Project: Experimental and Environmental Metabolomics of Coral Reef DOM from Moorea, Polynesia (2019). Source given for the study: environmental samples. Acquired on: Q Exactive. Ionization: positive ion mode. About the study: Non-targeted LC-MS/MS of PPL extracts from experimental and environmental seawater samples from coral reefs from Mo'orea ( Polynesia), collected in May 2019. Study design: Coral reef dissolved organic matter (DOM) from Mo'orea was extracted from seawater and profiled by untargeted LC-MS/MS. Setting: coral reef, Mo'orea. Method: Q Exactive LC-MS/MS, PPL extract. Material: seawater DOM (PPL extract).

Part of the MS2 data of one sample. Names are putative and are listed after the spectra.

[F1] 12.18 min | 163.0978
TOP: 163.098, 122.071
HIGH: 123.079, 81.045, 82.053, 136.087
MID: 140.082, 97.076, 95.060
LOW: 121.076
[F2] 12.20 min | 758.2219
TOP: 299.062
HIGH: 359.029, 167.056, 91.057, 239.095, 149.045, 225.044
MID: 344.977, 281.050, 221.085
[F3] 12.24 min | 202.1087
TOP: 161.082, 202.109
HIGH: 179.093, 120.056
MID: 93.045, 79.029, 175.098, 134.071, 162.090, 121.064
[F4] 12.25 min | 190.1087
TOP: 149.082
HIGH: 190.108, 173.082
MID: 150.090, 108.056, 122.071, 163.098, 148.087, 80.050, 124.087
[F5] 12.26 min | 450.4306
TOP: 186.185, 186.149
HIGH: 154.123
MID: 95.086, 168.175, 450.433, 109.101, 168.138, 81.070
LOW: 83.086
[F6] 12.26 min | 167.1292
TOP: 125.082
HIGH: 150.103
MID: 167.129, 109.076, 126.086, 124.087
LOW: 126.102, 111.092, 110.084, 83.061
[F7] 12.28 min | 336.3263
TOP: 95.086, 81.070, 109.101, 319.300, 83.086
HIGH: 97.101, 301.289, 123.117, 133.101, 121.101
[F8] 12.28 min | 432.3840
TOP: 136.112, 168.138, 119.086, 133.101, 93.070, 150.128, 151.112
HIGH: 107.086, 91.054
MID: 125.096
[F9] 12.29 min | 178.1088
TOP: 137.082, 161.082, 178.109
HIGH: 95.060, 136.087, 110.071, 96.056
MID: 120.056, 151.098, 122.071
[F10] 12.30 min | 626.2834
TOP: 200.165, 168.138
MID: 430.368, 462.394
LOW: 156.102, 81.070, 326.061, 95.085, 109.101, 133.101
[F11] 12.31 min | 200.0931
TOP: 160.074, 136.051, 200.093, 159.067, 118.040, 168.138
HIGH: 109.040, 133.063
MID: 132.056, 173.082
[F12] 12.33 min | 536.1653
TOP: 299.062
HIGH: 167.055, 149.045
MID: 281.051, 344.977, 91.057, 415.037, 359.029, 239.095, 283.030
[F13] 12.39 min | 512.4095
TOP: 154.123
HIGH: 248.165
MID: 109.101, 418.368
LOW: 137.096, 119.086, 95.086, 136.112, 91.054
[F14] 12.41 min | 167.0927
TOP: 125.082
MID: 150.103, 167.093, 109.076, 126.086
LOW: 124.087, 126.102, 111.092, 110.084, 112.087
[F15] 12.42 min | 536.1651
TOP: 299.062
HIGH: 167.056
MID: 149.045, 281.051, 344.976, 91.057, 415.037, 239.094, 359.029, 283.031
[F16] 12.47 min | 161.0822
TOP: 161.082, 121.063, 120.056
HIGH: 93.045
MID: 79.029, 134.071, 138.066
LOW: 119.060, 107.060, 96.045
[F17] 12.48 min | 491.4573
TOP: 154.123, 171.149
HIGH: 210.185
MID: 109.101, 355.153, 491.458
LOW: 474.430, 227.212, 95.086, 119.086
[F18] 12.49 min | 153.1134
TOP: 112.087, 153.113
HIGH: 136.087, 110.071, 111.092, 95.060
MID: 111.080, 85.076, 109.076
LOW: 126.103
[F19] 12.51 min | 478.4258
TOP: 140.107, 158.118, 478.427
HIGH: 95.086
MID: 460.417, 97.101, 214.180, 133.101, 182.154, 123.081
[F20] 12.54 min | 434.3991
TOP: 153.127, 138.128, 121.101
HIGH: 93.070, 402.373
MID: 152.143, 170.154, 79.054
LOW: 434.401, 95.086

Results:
F1 (163.0978): Composition C8H11N4+; not identified further.
Peak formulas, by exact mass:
  81.045 C4H5N2+ (loss of C4H6N2)
  95.060 C5H7N2+ (loss of C3H4N2)
  97.076 C5H9N2+ (loss of C3H2N2)
  121.076 C7H9N2+ (loss of CH2N2)
  122.071 C6H8N3+ (loss of C2H3N)
  123.079 C6H9N3+•
  136.087 C7H10N3+ (loss of HCN)
  163.098 C8H11N4+ precursor
F2 (758.2219): Unknown.
F3 (202.1087): Composition C10H12N5+; not identified further.
Peak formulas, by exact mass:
  79.029 C4H3N2+
  93.045 C5H5N2+
  120.056 C6H6N3+ (loss of C4H6N2)
  134.071 C7H8N3+ (loss of C3H4N2)
  161.082 C8H9N4+ (loss of C2H3N)
  175.098 C9H11N4+ (loss of HCN)
  202.109 C10H12N5+ precursor
F4 (190.1087): Composition C9H12N5+; not identified further.
Peak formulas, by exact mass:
  80.050 C5H6N+
  108.056 C5H6N3+ (loss of C4H6N2)
  122.071 C6H8N3+ (loss of C3H4N2)
  124.087 C6H10N3+ (loss of C3H2N2)
  148.087 C8H10N3+ (loss of CH2N2)
  149.082 C7H9N4+ (loss of C2H3N)
  150.090 C7H10N4+•
  163.098 C8H11N4+ (loss of HCN)
  173.082 C9H9N4+ (loss of NH3)
  190.108 C9H12N5+ precursor
F5 (450.4306): Composition C29H56NO2+; not identified further.
Peak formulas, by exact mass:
  81.070 C6H9+
  95.086 C7H11+
  109.101 C8H13+
  154.123 C9H16NO+
  168.138 C10H18NO+
  168.175 C11H22N+
  186.149 C10H20NO2+
  186.185 C11H24NO+
  450.433 C29H56NO2+ precursor
F6 (167.1292): Likely formula C8H14N4 ([M+H]+, ion C8H15N4+).
Peak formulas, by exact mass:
  109.076 C6H9N2+ (loss of C2H6N2)
  124.087 C6H10N3+ (loss of C2H5N)
  125.082 C5H9N4+ (loss of C3H6)
  126.102 C6H12N3+ (loss of C2H3N)
  150.103 C8H12N3+ (loss of NH3)
  167.129 C8H15N4+ precursor
F7 (336.3263): Likely formula C22H41NO ([M+H]+, ion C22H42NO+).
Peak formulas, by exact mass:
  81.070 C6H9+
  83.086 C6H11+
  95.086 C7H11+
  97.101 C7H13+
  109.101 C8H13+
  121.101 C9H13+
  123.117 C9H15+
  133.101 C10H13+
  301.289 C22H37+ (loss of H2O + NH3)
  319.300 C22H39O+ (loss of NH3)
F8 (432.3840): Likely formula C28H49NO2 ([M+H]+, ion C28H50NO2+).
Peak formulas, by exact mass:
  91.054 C7H7+
  93.070 C7H9+
  107.086 C8H11+
  119.086 C9H11+
  125.096 C8H13O+
  133.101 C10H13+
  136.112 C9H14N+
  150.128 C10H16N+
  151.112 C10H15O+
  168.138 C10H18NO+
F9 (178.1088): Composition C8H12N5+; not identified further.
Peak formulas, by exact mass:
  95.060 C5H7N2+ (loss of C3H5N3)
  96.056 C4H6N3+ (loss of C4H6N2)
  110.071 C5H8N3+ (loss of C3H4N2)
  120.056 C6H6N3+ (loss of C2H6N2)
  122.071 C6H8N3+ (loss of C2H4N2)
  136.087 C7H10N3+ (loss of CH2N2)
  137.082 C6H9N4+ (loss of C2H3N)
  151.098 C7H11N4+ (loss of HCN)
  161.082 C8H9N4+ (loss of NH3)
  178.109 C8H12N5+ precursor
F10 (626.2834): Unassigned.
F11 (200.0931): Composition C10H10N5+; not identified further.
Peak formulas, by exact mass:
  118.040 C6H4N3+ (loss of C4H6N2)
  132.056 C7H6N3+ (loss of C3H4N2)
  133.063 C7H7N3+•
  159.067 C8H7N4+ (loss of C2H3N)
  160.074 C8H8N4+•
  173.082 C9H9N4+ (loss of HCN)
  200.093 C10H10N5+ precursor
F12 (536.1653): Not annotated.
F13 (512.4095): Composition C33H54NO3+; not identified further.
Peak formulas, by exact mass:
  109.101 C8H13+
  137.096 C9H13O+
  154.123 C9H16NO+
  248.165 C15H22NO2+
  418.368 C27H48NO2+ (loss of C6H6O)
F14 (167.0927): Likely formula C7H10N4O ([M+H]+, ion C7H11N4O+). Likely class: Organonitrogen compounds.
Structure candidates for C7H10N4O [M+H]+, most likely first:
  CC(=O)Nc1nc(C)nc(C)n1 (in silico): 0.06
  CC(=O)Nc1nnc(C)c(C)n1 (in silico): 0.05
  N-[6-(methylamino)pyrimidin-4-yl]acetamide, CNc1cc(NC(C)=O)ncn1: 0.04
  something else: 0.85
Peak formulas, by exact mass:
  109.076 C6H9N2+ (loss of CH2N2O)
  124.087 C6H10N3+ (loss of HNCO)
  125.082 C5H9N4+ (loss of C2H2O)
  167.093 C7H11N4O+ precursor
F15 (536.1651): Unassigned.
F16 (161.0822): Composition C8H9N4+; not identified further.
Peak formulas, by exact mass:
  79.029 C4H3N2+ (loss of C4H6N2)
  93.045 C5H5N2+ (loss of C3H4N2)
  120.056 C6H6N3+ (loss of C2H3N)
  121.063 C6H7N3+•
  134.071 C7H8N3+ (loss of HCN)
  161.082 C8H9N4+ precursor
F17 (491.4573): Composition C31H59N2O2+; not identified further.
Peak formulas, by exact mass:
  109.101 C8H13+
  154.123 C9H16NO+
  171.149 C9H19N2O+
  210.185 C13H24NO+
  474.430 C31H56NO2+ (loss of NH3)
  491.458 C31H59N2O2+ precursor
F18 (153.1134): Composition C7H13N4+; not identified further.
Peak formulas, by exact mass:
  85.076 C4H9N2+ (loss of C3H4N2)
  95.060 C5H7N2+ (loss of C2H6N2)
  109.076 C6H9N2+ (loss of CH4N2)
  110.071 C5H8N3+ (loss of C2H5N)
  111.092 C6H11N2+ (loss of CH2N2)
  112.087 C5H10N3+ (loss of C2H3N)
  126.103 C6H12N3+ (loss of HCN)
  136.087 C7H10N3+ (loss of NH3)
  153.113 C7H13N4+ precursor
F19 (478.4258): Likely formula C30H55NO3 ([M+H]+, ion C30H56NO3+).
Peak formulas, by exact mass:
  95.086 C7H11+
  97.101 C7H13+
  123.081 C8H11O+
  133.101 C10H13+
  140.107 C8H14NO+
  158.118 C8H16NO2+
  182.154 C11H20NO+
  214.180 C12H24NO2+
  478.427 C30H56NO3+ precursor
F20 (434.3991): Likely formula C28H51NO2 ([M+H]+, ion C28H52NO2+).
Peak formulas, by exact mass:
  79.054 C6H7+
  93.070 C7H9+
  95.086 C7H11+
  121.101 C9H13+
  138.128 C9H16N+
  152.143 C10H18N+
  153.127 C10H17O+
  170.154 C10H20NO+
  402.373 C27H48NO+ (loss of CH4O)
  434.401 C28H52NO2+ precursor
